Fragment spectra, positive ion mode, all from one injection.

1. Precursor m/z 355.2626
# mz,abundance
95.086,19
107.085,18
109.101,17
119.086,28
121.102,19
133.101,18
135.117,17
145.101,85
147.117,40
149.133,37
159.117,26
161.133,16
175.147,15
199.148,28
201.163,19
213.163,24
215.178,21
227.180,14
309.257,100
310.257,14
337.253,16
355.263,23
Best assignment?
Ion formula C24H35O2+; adduct and structure open. Likely class: Steroids and steroid derivatives. May be an in-source fragment. (p = 1.00). RT 5.8 min.
Peaks: 95.086 C7H11+; 107.085 C8H11+; 109.101 C8H13+; 119.086 C9H11+; 121.102 C9H13+; 133.101 C10H13+; 135.117 C10H15+; 145.101 C11H13+; 147.117 C11H15+; 149.133 C11H17+; 159.117 C12H15+; 161.133 C12H17+; 175.147 C13H19+; 199.148 C15H19+; 201.163 C15H21+; 213.163 C16H21+; 215.178 C16H23+; 227.180 C17H23+; 309.257 C23H33+; 337.253 C24H33O+; 355.263 C24H35O2+ precursor

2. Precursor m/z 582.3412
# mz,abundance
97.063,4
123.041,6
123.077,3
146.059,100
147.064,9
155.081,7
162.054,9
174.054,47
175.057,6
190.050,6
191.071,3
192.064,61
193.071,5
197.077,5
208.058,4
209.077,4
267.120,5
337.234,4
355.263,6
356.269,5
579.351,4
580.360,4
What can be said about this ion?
No annotation. RT 5.8 min.

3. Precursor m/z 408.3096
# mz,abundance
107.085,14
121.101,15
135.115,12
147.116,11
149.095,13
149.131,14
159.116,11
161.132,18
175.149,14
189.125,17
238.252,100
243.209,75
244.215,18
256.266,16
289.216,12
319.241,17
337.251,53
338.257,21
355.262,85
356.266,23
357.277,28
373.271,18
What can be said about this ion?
Ion formula C24H42NO4+; adduct and structure open. Likely class: Steroids and steroid derivatives. (p = 1.00). RT 6.1 min.
Peaks: 107.085 C8H11+; 121.101 C9H13+; 147.116 C11H15+; 149.095 C10H13O+; 149.131 C11H17+; 159.116 C12H15+; 161.132 C12H17+; 175.149 C13H19+; 189.125 C13H17O+; 238.252 C16H32N+; 243.209 C18H27+; 289.216 C19H29O2+; 319.241 C24H31+; 337.251 C24H33O+; 355.262 C24H35O2+; 373.271 C24H37O3+

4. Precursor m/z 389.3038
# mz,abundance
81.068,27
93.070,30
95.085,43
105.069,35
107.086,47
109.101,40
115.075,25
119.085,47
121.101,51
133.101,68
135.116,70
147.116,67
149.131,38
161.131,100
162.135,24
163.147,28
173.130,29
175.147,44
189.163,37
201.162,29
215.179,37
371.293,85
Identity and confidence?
Ion formula C25H41O3+; adduct and structure open. Likely class: Steroids and steroid derivatives. (p = 1.00). RT 6.4 min.
Peaks: 93.070 C7H9+; 95.085 C7H11+; 105.069 C8H9+; 107.086 C8H11+; 109.101 C8H13+; 115.075 C6H11O2+; 119.085 C9H11+; 121.101 C9H13+; 133.101 C10H13+; 135.116 C10H15+; 147.116 C11H15+; 149.131 C11H17+; 161.131 C12H17+; 163.147 C12H19+; 175.147 C13H19+; 189.163 C14H21+; 201.162 C15H21+; 215.179 C16H23+; 371.293 C25H39O2+
Structure candidates for C25H42O4 [M+H-H2O]+, most likely first: Methyl Deoxycholate, COC(=O)CCC(C)C1CCC2C3CCC4CC(O)CCC4(C)C3CC(O)C12C 0.23; COC1CCC2(C)C(CCC3C2CC(O)C2(C)C(C(C)CCC(=O)O)CCC32)C1 0.03; something else 0.74

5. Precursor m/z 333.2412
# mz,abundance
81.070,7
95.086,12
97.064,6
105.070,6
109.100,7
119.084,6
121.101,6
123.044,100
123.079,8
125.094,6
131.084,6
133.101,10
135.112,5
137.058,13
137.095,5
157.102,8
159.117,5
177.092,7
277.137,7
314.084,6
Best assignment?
Ion formula C21H33O3+; adduct and structure open. (p = 0.97). RT 6.6 min.
Peaks: 81.070 C6H9+; 95.086 C7H11+; 97.064 C6H9O+; 105.070 C8H9+; 109.100 C8H13+; 121.101 C9H13+; 123.079 C8H11O+; 131.084 C10H11+; 133.101 C10H13+; 137.058 C8H9O2+; 137.095 C9H13O+; 157.102 C12H13+; 159.117 C12H15+; 177.092 C11H13O2+

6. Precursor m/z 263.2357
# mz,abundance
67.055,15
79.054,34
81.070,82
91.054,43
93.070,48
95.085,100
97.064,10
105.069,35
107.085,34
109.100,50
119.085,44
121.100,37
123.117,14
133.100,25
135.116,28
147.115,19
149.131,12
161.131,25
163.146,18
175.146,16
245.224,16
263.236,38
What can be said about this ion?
Ion formula C18H31O+; adduct and structure open. Likely class: Fatty Acyls. (p = 1.00). RT 6.7 min.
Peaks: 67.055 C5H7+; 79.054 C6H7+; 81.070 C6H9+; 91.054 C7H7+; 93.070 C7H9+; 95.085 C7H11+; 97.064 C6H9O+; 105.069 C8H9+; 107.085 C8H11+; 109.100 C8H13+; 119.085 C9H11+; 121.100 C9H13+; 123.117 C9H15+; 133.100 C10H13+; 135.116 C10H15+; 147.115 C11H15+; 149.131 C11H17+; 161.131 C12H17+; 175.146 C13H19+; 245.224 C18H29+; 263.236 C18H31O+ precursor

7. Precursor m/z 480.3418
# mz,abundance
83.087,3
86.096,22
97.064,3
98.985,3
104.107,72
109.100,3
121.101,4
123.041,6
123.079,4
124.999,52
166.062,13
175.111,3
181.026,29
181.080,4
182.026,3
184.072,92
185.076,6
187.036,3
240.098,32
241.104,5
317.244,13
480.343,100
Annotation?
C24H51NO6P+; most likely C24H50NO6P as [M+H]+. No structure assigned. Likely class: Glycerophospholipids. (p = 0.97). RT 6.8 min.
Peaks: 86.096 C5H12N+; 104.107 C5H14NO+; 121.101 C9H13+; 123.079 C8H11O+; 124.999 C2H6O4P+; 166.062 C5H13NO3P+; 181.026 C5H10O5P+; 184.072 C5H15NO4P+; 240.098 C8H19NO5P+; 317.244 C21H33O2+; 480.343 C24H51NO6P+ precursor

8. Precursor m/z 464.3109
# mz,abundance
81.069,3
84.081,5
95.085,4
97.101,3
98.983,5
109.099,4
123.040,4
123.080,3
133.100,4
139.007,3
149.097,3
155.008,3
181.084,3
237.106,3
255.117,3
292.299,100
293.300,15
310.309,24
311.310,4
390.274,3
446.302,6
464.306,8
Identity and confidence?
C23H47NO6P+; most likely C23H46NO6P as [M+H]+. No structure assigned. Likely class: Glycerophospholipids. (p = 0.95). RT 6.9 min.
Peaks: 84.081 C5H10N+; 98.983 H4O4P+; 109.099 C8H13+; 292.299 C20H38N+; 310.309 C20H40NO+; 446.302 C23H45NO5P+
Structure candidates for C23H46NO6P [M+H]+, most likely first: CCCCCC=CCC=CCCCCCCCCNCCOP(=O)(O)OCC(O)CO (in silico) 0.14; something else 0.86

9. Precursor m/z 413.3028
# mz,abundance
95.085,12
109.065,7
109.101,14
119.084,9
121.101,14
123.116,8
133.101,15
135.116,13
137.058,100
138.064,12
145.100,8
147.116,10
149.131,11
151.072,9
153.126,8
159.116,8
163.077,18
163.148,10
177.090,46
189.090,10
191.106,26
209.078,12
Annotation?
Ion formula C27H41O3+; adduct and structure open. Likely class: Prenol lipids. (p = 1.00). RT 6.9 min.
Peaks: 95.085 C7H11+; 109.065 C7H9O+; 109.101 C8H13+; 119.084 C9H11+; 121.101 C9H13+; 123.116 C9H15+; 133.101 C10H13+; 135.116 C10H15+; 137.058 C8H9O2+; 145.100 C11H13+; 147.116 C11H15+; 149.131 C11H17+; 153.126 C10H17O+; 159.116 C12H15+; 163.148 C12H19+; 177.090 C11H13O2+; 189.090 C12H13O2+; 191.106 C12H15O2+
Structure candidates for C27H40O3 [M+H]+, most likely first: CC(=CCCC1(C)CCc2cc(O)cc(C)c2O1)CCC=C(C)CCC(=O)C(C)C 0.18; CC(=CCCC1(C)CCc2cc(O)cc(C)c2O1)CCCC(C)C(=O)C=CC(C)C 0.09; CC(C)=CC(O)CC(C)=CCCC(C)=CCCC1(C)CCc2cc(O)cc(C)c2O1 0.06; CC(=CCCC1(C)CCc2cc(O)cc(C)c2O1)CCC=C(C)CCC1OC1(C)C 0.05; CC(=CCCC(C)=CCCC(C)=CCCC1(C)CCc2cc(O)cc(C)c2O1)CO 0.03; something else 0.59

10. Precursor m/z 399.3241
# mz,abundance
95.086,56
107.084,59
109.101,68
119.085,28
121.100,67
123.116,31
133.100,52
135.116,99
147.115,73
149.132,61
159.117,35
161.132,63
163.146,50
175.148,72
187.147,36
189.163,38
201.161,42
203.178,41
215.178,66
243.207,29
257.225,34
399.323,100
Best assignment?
Ion formula C27H43O2+; adduct and structure open. Likely class: Steroids and steroid derivatives. (p = 1.00). RT 6.9 min.
Peaks: 95.086 C7H11+; 107.084 C8H11+; 109.101 C8H13+; 119.085 C9H11+; 121.100 C9H13+; 123.116 C9H15+; 133.100 C10H13+; 135.116 C10H15+; 147.115 C11H15+; 149.132 C11H17+; 159.117 C12H15+; 161.132 C12H17+; 163.146 C12H19+; 175.148 C13H19+; 187.147 C14H19+; 189.163 C14H21+; 201.161 C15H21+; 203.178 C15H23+; 215.178 C16H23+; 257.225 C19H29+; 399.323 C27H43O2+ precursor

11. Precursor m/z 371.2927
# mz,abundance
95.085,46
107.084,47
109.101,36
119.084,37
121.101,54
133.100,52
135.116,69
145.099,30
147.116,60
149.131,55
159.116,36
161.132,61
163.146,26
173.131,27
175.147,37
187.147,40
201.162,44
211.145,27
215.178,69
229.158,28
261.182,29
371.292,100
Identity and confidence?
Ion formula C25H39O2+; adduct and structure open. Likely class: Steroids and steroid derivatives. (p = 1.00). RT 6.9 min.
Peaks: 95.085 C7H11+; 107.084 C8H11+; 109.101 C8H13+; 119.084 C9H11+; 121.101 C9H13+; 133.100 C10H13+; 135.116 C10H15+; 145.099 C11H13+; 147.116 C11H15+; 149.131 C11H17+; 159.116 C12H15+; 161.132 C12H17+; 173.131 C13H17+; 175.147 C13H19+; 187.147 C14H19+; 201.162 C15H21+; 215.178 C16H23+; 229.158 C16H21O+; 261.182 C17H25O2+; 371.292 C25H39O2+ precursor

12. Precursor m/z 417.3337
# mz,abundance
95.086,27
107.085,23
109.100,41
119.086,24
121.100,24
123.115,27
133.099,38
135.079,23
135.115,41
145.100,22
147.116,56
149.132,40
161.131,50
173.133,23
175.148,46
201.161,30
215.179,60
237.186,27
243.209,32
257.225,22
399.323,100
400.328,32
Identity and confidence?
Ion formula C27H45O3+; adduct and structure open. Likely class: Steroids and steroid derivatives. (p = 1.00). RT 6.9 min.
Peaks: 95.086 C7H11+; 107.085 C8H11+; 109.100 C8H13+; 119.086 C9H11+; 121.100 C9H13+; 123.115 C9H15+; 135.079 C9H11O+; 145.100 C11H13+; 147.116 C11H15+; 149.132 C11H17+; 161.131 C12H17+; 173.133 C13H17+; 175.148 C13H19+; 215.179 C16H23+; 237.186 C15H25O2+; 243.209 C18H27+; 257.225 C19H29+; 399.323 C27H43O2+

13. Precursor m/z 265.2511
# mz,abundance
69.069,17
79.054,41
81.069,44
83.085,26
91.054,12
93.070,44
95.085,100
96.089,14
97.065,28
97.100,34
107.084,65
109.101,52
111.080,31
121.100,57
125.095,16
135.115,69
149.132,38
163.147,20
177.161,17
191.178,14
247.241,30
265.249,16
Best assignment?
Ion formula C18H33O+; adduct and structure open. (p = 1.00). RT 7.2 min.
Peaks: 69.069 C5H9+; 79.054 C6H7+; 81.069 C6H9+; 83.085 C6H11+; 91.054 C7H7+; 93.070 C7H9+; 95.085 C7H11+; 97.065 C6H9O+; 97.100 C7H13+; 107.084 C8H11+; 109.101 C8H13+; 111.080 C7H11O+; 121.100 C9H13+; 125.095 C8H13O+; 135.115 C10H15+; 149.132 C11H17+; 163.147 C12H19+; 191.178 C14H23+; 247.241 C18H31+; 265.249 C18H33O+ precursor

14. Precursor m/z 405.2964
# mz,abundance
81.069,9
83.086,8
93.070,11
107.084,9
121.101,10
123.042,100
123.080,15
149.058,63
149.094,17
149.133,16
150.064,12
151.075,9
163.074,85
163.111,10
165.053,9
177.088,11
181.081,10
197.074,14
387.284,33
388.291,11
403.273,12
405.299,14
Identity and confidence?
Ion formula C25H41O4+; adduct and structure open. (p = 0.99). RT 7.3 min.
Peaks: 81.069 C6H9+; 83.086 C6H11+; 93.070 C7H9+; 121.101 C9H13+; 123.080 C8H11O+; 149.058 C9H9O2+; 149.133 C11H17+; 151.075 C9H11O2+; 163.074 C10H11O2+; 163.111 C11H15O+; 165.053 C9H9O3+; 405.299 C25H41O4+ precursor

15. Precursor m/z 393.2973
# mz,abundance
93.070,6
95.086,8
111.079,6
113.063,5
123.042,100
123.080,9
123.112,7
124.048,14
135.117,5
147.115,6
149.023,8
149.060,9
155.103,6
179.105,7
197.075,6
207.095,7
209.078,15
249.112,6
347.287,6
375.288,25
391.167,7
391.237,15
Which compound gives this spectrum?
C24H41O4+; most likely C24H40O4 as [M+H]+. No structure assigned. (p = 0.91). RT 7.4 min.
Peaks: 93.070 C7H9+; 95.086 C7H11+; 111.079 C7H11O+; 123.080 C8H11O+; 135.117 C10H15+; 147.115 C11H15+; 149.023 C8H5O3+; 149.060 C9H9O2+; 179.105 C11H15O2+; 209.078 C11H13O4+; 375.288 C24H39O3+

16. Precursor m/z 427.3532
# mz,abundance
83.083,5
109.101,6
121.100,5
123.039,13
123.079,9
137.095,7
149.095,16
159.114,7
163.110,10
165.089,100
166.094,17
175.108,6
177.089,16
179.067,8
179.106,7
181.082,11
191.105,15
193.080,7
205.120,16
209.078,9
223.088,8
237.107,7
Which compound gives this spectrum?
Ion formula C29H47O2+; adduct and structure open. Likely class: Prenol lipids. (p = 0.94). RT 8.2 min.
Peaks: 109.101 C8H13+; 121.100 C9H13+; 123.079 C8H11O+; 137.095 C9H13O+; 149.095 C10H13O+; 163.110 C11H15O+; 165.089 C10H13O2+; 177.089 C11H13O2+; 179.106 C11H15O2+; 191.105 C12H15O2+; 205.120 C13H17O2+
Structure candidates for C29H46O2 [M+H]+, most likely first: CC(C)=CCCC(C)=CCCC(C)CCCC1(C)CCc2c(C)c(O)c(C)c(C)c2O1 0.48; something else 0.52

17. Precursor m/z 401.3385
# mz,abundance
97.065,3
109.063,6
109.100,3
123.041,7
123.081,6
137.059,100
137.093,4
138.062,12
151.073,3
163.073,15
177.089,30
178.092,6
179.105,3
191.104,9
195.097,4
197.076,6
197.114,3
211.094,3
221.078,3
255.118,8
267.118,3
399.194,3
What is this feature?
Ion formula C27H45O2+; adduct and structure open. Likely class: Prenol lipids. (p = 0.99). RT 8.3 min.
Peaks: 109.063 C7H9O+; 123.081 C8H11O+; 137.059 C8H9O2+; 177.089 C11H13O2+; 191.104 C12H15O2+
Structure candidates for C27H44O2 [M+H]+, most likely first: CC(=CCCC1(C)CCc2cc(O)cc(C)c2O1)CCCC(C)CCCC(C)C 0.30; something else 0.70

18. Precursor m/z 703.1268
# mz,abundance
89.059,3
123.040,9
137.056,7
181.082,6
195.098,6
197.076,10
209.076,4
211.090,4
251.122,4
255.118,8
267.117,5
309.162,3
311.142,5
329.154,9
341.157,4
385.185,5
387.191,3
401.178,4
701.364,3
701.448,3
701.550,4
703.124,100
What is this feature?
Formula C26H29F3O19 ([M+H]+), rings plus double bonds: 11. No structure assigned. RT 9.3 min.
Peaks: 89.059 C4H9O2+; 137.056 C6H8F3+; 703.124 C26H30F3O19+ precursor

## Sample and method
Organism or sample type: Mus musculus
MS platform: maXis
Study design: Fecal metabolomics of mice to study how APE1 protects the digestive tract from DNA damage initiated by bacterial infection. Mouse groups (wild type, heterozygous, and other genotypes) were sampled at several weeks.
Preparation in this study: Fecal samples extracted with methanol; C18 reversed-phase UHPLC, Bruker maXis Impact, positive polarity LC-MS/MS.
Run details: method: C18 RP-UHPLC, positive mode, maXis Impact; material: feces; extract: methanol
Study: SEED Mouse Fecal
Accession: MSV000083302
